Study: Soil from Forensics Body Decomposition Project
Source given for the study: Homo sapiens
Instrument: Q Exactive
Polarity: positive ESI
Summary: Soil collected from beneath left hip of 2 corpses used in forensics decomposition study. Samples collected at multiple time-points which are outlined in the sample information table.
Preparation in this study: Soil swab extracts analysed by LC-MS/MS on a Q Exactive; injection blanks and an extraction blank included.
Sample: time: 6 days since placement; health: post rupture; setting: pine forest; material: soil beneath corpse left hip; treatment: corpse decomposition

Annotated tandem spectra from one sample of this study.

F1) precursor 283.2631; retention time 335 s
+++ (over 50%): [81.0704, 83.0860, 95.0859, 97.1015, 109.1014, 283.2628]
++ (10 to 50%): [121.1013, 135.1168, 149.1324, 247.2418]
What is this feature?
C18H34O2, [M+H]+: FA 18:1 or an isomer (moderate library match).
Fragment ions: 283.2628: C18H35O2+ (precursor); 247.2418: C18H31+; 149.1324: C11H17+; 135.1168: C10H15+; 121.1013: C9H13+; 109.1014: C8H13+; 97.1015: C7H13+; 95.0859: C7H11+; 83.0860: C6H11+; 81.0704: C6H9+

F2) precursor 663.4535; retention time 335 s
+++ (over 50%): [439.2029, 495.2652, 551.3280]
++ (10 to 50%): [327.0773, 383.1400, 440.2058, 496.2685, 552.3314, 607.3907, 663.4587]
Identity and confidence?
Neutral formula C42H63O4P ([M+H]+); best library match Tris(2,4-di-tert-butylphenyl)phosphate, SMILES CC(C)(C)c1ccc(OP(=O)(Oc2ccc(C(C)(C)C)cc2C(C)(C)C)Oc2ccc(C(C)(C)C)cc2C(C)(C)C)c(C(C)(C)C)c1. Regioisomers cannot be ruled out by MS2.
Fragment ions: 663.4587: C42H64O4P+ (precursor); 607.3907: C38H56O4P+; 551.3280: C34H48O4P+; 495.2652: C30H40O4P+; 439.2029: C26H32O4P+; 383.1400: C22H24O4P+; 327.0773: C18H16O4P+

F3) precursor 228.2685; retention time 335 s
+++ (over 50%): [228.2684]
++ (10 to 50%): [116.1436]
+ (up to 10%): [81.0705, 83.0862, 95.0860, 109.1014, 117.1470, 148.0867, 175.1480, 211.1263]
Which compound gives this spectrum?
The ion is C15H34N+. Estimated probability 0.98.
Fragment ions: 228.2684: C15H34N+ (precursor); 116.1436: C7H18N+; 83.0862: C6H11+

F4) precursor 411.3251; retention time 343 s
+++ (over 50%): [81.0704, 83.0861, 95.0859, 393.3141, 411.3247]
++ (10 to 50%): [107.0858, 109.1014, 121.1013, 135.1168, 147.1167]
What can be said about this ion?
The ion is C28H43O2+. Estimated probability 1.00.
Fragment ions: 411.3247: C28H43O2+ (precursor); 393.3141: C28H41O+; 147.1167: C11H15+; 135.1168: C10H15+; 121.1013: C9H13+; 109.1014: C8H13+; 107.0858: C8H11+; 95.0859: C7H11+; 83.0861: C6H11+; 81.0704: C6H9+

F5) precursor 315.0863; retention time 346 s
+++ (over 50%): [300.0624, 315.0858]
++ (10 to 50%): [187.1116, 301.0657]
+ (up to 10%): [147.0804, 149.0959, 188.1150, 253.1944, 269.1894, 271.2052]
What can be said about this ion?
C17H15O6+; most likely C17H14O6 as [M+H]+. No structure assigned. Estimated probability 0.97.
Candidates for C17H14O6 [M+H]+, with the chance of each: Ermanin, COc1ccc(-c2oc3cc(O)cc(O)c3c(=O)c2OC)cc1 5%; Jaranol, COc1cc(O)c2c(=O)c(OC)c(-c3ccc(O)cc3)oc2c1 5%; something else 90%
Fragment ions: 315.0858: C17H15O6+ (precursor); 300.0624: C16H12O6+•; 147.0804: C10H11O+

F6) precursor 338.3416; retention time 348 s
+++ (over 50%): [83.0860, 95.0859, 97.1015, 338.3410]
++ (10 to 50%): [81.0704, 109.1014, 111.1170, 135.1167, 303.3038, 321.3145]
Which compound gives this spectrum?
The ion is C22H44NO+. Estimated probability 1.00.
Fragment ions: 338.3410: C22H44NO+ (precursor); 321.3145: C22H41O+; 303.3038: C22H39+; 135.1167: C10H15+; 111.1170: C8H15+; 109.1014: C8H13+; 97.1015: C7H13+; 95.0859: C7H11+; 83.0860: C6H11+; 81.0704: C6H9+

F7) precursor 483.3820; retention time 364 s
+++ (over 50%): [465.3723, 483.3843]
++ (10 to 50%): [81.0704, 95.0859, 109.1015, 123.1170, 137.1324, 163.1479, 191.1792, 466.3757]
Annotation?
C32H51O3+; most likely C32H50O3 as [M+H]+. No structure assigned. Estimated probability 0.94.
Candidates for C32H50O3 [M+H]+, with the chance of each: C=C(C)C1CCC2(C=CC(=O)O)CCC3(C)C(CCC4C5(C)CCC(O)C(C)(C)C5CCC43C)C12 10%; CCC(=O)C12CCC3(C)C(CCC4C5(C)CCC(O)C(C)(C)C5CCC43C)C1=C(C(C)C)C(=O)C2 4%; something else 86%
Fragment ions: 483.3843: C32H51O3+ (precursor); 465.3723: C32H49O2+; 191.1792: C14H23+; 163.1479: C12H19+; 137.1324: C10H17+; 123.1170: C9H15+; 109.1015: C8H13+; 95.0859: C7H11+; 81.0704: C6H9+

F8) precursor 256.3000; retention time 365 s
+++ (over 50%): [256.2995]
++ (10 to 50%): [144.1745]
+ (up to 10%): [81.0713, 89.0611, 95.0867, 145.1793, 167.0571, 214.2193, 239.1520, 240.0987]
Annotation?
The ion is C17H38N+. Estimated probability 0.97.
Fragment ions: 256.2995: C17H38N+ (precursor); 144.1745: C9H22N+

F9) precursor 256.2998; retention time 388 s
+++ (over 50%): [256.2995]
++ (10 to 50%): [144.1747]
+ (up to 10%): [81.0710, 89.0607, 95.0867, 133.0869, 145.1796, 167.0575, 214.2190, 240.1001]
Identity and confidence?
The ion is C17H38N+. Estimated probability 0.97.
Fragment ions: 256.2995: C17H38N+ (precursor); 144.1747: C9H22N+

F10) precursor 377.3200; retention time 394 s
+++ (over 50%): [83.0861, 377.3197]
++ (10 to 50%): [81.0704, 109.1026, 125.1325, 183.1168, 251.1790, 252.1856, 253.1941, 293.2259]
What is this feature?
The ion is C28H41+. Estimated probability 0.94.
Candidates, with the chance of each: CC(C)C(C)C=CC(C)C1CCC2C3=CC=C4C=CCCC4(C)C3=CCC21C as [M+H]+ 10%; 1alpha-hydroxyvitamin D2, C=C1C(=CC=C2CCCC3(C)C2CCC3C(C)C=CC(C)C(C)C)CC(O)CC1O as [M+H-2H2O]+ 3%; something else 87%
Fragment ions: 377.3197: C28H41+ (precursor); 293.2259: C22H29+; 253.1941: C19H25+; 251.1790: C19H23+; 183.1168: C14H15+; 125.1325: C9H17+; 83.0861: C6H11+; 81.0704: C6H9+

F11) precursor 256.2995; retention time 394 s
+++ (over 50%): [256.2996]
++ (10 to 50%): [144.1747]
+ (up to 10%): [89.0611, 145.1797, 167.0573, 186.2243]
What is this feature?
The ion is C17H38N+. Class: Organonitrogen compounds. Estimated probability 1.00.
Fragment ions: 256.2996: C17H38N+ (precursor); 144.1747: C9H22N+

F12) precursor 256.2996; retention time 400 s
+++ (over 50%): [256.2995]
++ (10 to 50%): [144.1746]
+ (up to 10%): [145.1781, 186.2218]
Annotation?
The ion is C17H38N+. Class: Organonitrogen compounds. Estimated probability 1.00.
Fragment ions: 256.2995: C17H38N+ (precursor); 186.2218: C12H28N+; 144.1746: C9H22N+

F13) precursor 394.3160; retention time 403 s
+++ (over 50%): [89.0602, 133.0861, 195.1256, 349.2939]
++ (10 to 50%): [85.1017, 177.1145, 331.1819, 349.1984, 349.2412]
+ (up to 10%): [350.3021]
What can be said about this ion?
The ion is C20H44NO6+. Estimated probability 0.98.
Fragment ions: 349.2939: C19H41O5+; 195.1256: C11H17NO2+•; 177.1145: C11H15NO+•; 133.0861: C6H13O3+; 89.0602: C4H9O2+; 85.1017: C6H13+

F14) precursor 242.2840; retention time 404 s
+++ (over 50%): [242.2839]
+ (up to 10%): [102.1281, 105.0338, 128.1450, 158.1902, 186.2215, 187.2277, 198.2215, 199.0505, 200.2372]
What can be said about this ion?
The ion is C16H36N+. Estimated probability 0.99.
Fragment ions: 242.2839: C16H36N+ (precursor); 200.2372: C13H30N+; 198.2215: C13H28N+; 186.2215: C12H28N+; 158.1902: C10H24N+; 102.1281: C6H16N+

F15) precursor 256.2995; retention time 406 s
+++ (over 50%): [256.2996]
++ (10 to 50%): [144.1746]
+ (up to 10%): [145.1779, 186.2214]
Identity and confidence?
The ion is C17H38N+. Class: Organonitrogen compounds. Estimated probability 1.00.
Fragment ions: 256.2996: C17H38N+ (precursor); 186.2214: C12H28N+; 144.1746: C9H22N+

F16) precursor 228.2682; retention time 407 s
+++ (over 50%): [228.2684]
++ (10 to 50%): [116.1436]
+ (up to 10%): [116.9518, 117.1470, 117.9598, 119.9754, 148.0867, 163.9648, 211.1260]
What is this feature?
The ion is C15H34N+. Class: Organonitrogen compounds. Estimated probability 1.00.
Fragment ions: 228.2684: C15H34N+ (precursor); 116.1436: C7H18N+

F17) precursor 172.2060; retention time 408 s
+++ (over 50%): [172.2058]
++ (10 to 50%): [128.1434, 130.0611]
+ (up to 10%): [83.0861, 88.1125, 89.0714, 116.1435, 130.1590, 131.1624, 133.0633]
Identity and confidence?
C11H26N+; most likely C11H25N as [M+H]+. No structure assigned. Estimated probability 0.92.
Fragment ions: 172.2058: C11H26N+ (precursor); 130.1590: C8H20N+; 128.1434: C8H18N+; 116.1435: C7H18N+; 88.1125: C5H14N+; 83.0861: C6H11+

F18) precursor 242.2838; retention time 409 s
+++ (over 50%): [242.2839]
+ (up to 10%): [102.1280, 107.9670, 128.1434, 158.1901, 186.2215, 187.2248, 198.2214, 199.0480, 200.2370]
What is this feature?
The ion is C16H36N+. Class: Organonitrogen compounds. Estimated probability 0.99.
Fragment ions: 242.2839: C16H36N+ (precursor); 200.2370: C13H30N+; 198.2214: C13H28N+; 186.2215: C12H28N+; 158.1901: C10H24N+; 128.1434: C8H18N+; 102.1280: C6H16N+

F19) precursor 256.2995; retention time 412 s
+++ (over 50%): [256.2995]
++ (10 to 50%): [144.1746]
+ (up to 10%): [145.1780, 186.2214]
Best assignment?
The ion is C17H38N+. Estimated probability 1.00.
Fragment ions: 256.2995: C17H38N+ (precursor); 186.2214: C12H28N+; 144.1746: C9H22N+

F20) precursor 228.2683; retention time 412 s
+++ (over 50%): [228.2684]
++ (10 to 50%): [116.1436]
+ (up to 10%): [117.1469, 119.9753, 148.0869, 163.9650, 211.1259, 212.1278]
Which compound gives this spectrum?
The ion is C15H34N+. Estimated probability 1.00.
Fragment ions: 228.2684: C15H34N+ (precursor); 116.1436: C7H18N+
